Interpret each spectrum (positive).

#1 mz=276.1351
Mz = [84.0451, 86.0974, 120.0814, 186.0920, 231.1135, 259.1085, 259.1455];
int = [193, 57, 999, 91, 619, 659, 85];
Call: Ion formula C14H18N3O3+; adduct and structure open. Class: Carboxylic acids and derivatives. (p = 1.00). Observed at 3.7 min.
Peaks: 259.1085: C14H15N2O3+ (loss of NH3); 231.1135: C13H15N2O2+ (loss of CH3NO); 186.0920: C12H12NO+ (loss of C2H6N2O2); 120.0814: C8H10N+; 86.0974: C5H12N+; 84.0451: C4H6NO+
Structure candidates for C14H17N3O3 [M+H]+, most likely first: Cyclo(S-Phe-S-Gln), NC(=O)CCC1NC(=O)C(Cc2ccccc2)NC1=O: 30%; not listed: 70%

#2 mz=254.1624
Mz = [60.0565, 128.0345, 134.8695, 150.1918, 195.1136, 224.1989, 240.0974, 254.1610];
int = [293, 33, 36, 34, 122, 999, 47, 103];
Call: No confident match or formula. Observed at 14.6 min.

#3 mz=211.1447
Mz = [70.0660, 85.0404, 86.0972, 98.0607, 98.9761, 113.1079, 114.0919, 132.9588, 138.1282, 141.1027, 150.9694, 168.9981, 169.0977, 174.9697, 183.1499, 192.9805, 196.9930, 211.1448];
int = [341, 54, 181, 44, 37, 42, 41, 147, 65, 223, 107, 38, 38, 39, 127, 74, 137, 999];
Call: Likely formula C11H18N2O2 ([M+H]+, ion C11H19N2O2+). (p = 0.96). Observed at 1.6 min.
Peaks: 211.1448: C11H19N2O2+ (precursor); 183.1499: C10H19N2O+ (loss of CO); 169.0977: C8H13N2O2+ (loss of C3H6); 141.1027: C7H13N2O+ (loss of C4H6O); 138.1282: C9H16N+ (loss of C2H3NO2); 114.0919: C6H12NO+ (loss of C5H7NO); 113.1079: C6H13N2+ (loss of C5H6O2); 98.0607: C5H8NO+; 86.0972: C5H12N+; 85.0404: C3H5N2O+; 70.0660: C4H8N+
Structure candidates for C11H18N2O2 [M+H]+, most likely first: Cyclo(proline-leucine), CC(C)CC1NC(=O)C2CCCN2C1=O: 26%; not listed: 74%

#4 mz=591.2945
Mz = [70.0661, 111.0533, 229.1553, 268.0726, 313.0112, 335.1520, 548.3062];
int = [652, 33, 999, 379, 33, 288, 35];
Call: Not annotated. Observed at 14.4 min.

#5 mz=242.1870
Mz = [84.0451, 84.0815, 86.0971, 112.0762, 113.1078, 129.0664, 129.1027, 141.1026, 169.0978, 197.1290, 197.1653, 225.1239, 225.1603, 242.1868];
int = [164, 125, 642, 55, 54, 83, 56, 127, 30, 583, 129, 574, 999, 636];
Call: Ion formula C12H24N3O2+; adduct and structure open. (p = 0.94). Observed at 2.5 min.
Peaks: 242.1868: C12H24N3O2+ (precursor); 225.1603: C12H21N2O2+ (loss of NH3); 197.1653: C11H21N2O+ (loss of CH3NO); 197.1290: C10H17N2O2+ (loss of C2H7N); 141.1026: C7H13N2O+; 129.1027: C6H13N2O+; 129.0664: C5H9N2O2+; 113.1078: C6H13N2+; 112.0762: C6H10NO+; 86.0971: C5H12N+; 84.0815: C5H10N+; 84.0451: C4H6NO+
Structure candidates for C12H23N3O2 [M+H]+, most likely first: 3-(4-aminobutyl)-6-(2-methylpropyl)piperazine-2,5-dione, CC(C)CC1NC(=O)C(CCCCN)NC1=O: 19%; 3-(4-aminobutyl)-6-[(2S)-butan-2-yl]piperazine-2,5-dione, CCC(C)C1NC(=O)C(CCCCN)NC1=O (in silico): 4%; not listed: 77%

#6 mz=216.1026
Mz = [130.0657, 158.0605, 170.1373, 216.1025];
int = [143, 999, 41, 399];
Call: Likely formula C13H13NO2 ([M+H]+, ion C13H14NO2+). (p = 0.98). Observed at 3.2 min.
Peaks: 216.1025: C13H14NO2+ (precursor); 158.0605: C10H8NO+ (loss of C3H6O); 130.0657: C9H8N+ (loss of C4H6O2)

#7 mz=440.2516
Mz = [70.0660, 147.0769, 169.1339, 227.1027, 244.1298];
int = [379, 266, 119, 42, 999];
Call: Likely formula C20H33N5O6 ([M+H]+, ion C20H34N5O6+). (p = 1.00). Observed at 2.5 min.
Peaks: 244.1298: C10H18N3O4+; 227.1027: C10H15N2O4+; 169.1339: C9H17N2O+; 147.0769: C5H11N2O3+; 70.0660: C4H8N+
Structure candidates for C20H33N5O6 [M+H]+, most likely first: CC(C)C(NC(=O)C1CCCN1)C(=O)N1CCCC1C(=O)NC(CCC(N)=O)C(=O)O (in silico): 22%; not listed: 78%

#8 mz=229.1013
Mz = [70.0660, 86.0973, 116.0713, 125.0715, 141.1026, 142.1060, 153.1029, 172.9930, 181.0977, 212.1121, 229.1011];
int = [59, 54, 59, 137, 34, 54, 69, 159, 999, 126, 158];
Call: Likely formula C10H16N2O2S ([M+H]+, ion C10H17N2O2S+). (p = 0.99). Observed at 3.5 min.
Peaks: 229.1011: C10H17N2O2S+ (precursor); 181.0977: C9H13N2O2+ (loss of CH4S); 153.1029: C8H13N2O+ (loss of C2H4OS); 125.0715: C6H9N2O+; 116.0713: C5H10NO2+; 86.0973: C5H12N+; 70.0660: C4H8N+
Structure candidates for C10H16N2O2S [M+H]+, most likely first: cyclo(methionylpropyl), CSCCC1NC(=O)C2CCCN2C1=O: 30%; not listed: 70%

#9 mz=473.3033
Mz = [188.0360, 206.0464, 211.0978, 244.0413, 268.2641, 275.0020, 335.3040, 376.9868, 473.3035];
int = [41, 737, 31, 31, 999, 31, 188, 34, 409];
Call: Unknown. Observed at 15.4 min.

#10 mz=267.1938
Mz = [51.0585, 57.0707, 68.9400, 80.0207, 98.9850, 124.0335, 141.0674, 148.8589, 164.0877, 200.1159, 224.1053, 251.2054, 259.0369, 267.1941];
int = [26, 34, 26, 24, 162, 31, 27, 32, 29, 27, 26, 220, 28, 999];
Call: Unassigned. Observed at 15.0 min.

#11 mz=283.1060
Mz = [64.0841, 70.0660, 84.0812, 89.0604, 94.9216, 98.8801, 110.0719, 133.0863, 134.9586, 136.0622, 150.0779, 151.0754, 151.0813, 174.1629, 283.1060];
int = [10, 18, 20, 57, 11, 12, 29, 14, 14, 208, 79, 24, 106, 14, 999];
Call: [M+Na]+ of C14H16N2O3: cyclo(tyrosyl-prolyl), O=C1NC(Cc2ccc(O)cc2)C(=O)N2CCCC12, or an isomer much like it. Class: Carboxylic acids and derivatives. This ion alone may not settle the call. (p = 0.92). Observed at 4.4 min.
Peaks: 283.1060: C14H16N2NaO3+ (precursor); 151.0754: C9H11O2+; 84.0812: C5H10N+; 70.0660: C4H8N+

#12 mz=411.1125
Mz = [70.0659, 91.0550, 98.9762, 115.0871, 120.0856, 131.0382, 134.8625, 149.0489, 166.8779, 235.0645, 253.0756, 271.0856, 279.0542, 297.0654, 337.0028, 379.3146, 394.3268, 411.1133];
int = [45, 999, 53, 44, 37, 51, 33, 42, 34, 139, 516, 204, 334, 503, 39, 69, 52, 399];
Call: No confident match or formula. Observed at 14.9 min.

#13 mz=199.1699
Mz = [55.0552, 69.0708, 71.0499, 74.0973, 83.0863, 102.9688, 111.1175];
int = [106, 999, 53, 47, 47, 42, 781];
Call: Ion formula C12H23O2+; adduct and structure open. (p = 1.00). Observed at 15.4 min.
Peaks: 111.1175: C8H15+ (loss of C4H8O2); 83.0863: C6H11+; 71.0499: C4H7O+; 69.0708: C5H9+; 55.0552: C4H7+
Structure candidates for C12H24O3 [M+H-H2O]+, most likely first: CC(C)C(=O)OCC(C)(C)C(O)C(C)C: 16%; not listed: 84%

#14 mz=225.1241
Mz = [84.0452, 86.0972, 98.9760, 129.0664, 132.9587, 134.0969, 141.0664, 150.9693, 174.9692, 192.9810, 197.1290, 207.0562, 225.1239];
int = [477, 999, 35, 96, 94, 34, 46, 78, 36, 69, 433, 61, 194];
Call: Ion formula C11H17N2O3+; adduct and structure open. (p = 1.00). Observed at 4.3 min.
Peaks: 225.1239: C11H17N2O3+ (precursor); 197.1290: C10H17N2O2+ (loss of CO); 141.0664: C6H9N2O2+ (loss of C5H8O); 129.0664: C5H9N2O2+ (loss of C6H8O); 86.0972: C5H12N+; 84.0452: C4H6NO+
Structure candidates, most likely first: Pyroglutamylleucine, CC(C)CC(NC(=O)C1CCC(=O)N1)C(=O)O as [M+H-H2O]+: 14%; CC(C)CC1NC(=O)C(CCC(=O)O)NC1=O as [M+H-H2O]+: 13%; CC(C)CC1NC(=O)C2CC(=O)CN2C1=O as [M+H]+ (in silico): 3%; not listed: 70%

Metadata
Sample origin: Pseudomonas fluorescens
Acquired on: Q Exactive
Preparation in this study: Strains cultured, extracted and analyzed by LC-MS/MS on a Q Exactive.
Sample: strain: FW300-N2E3
Data set: Tiny Earth JGI strains Batch 1
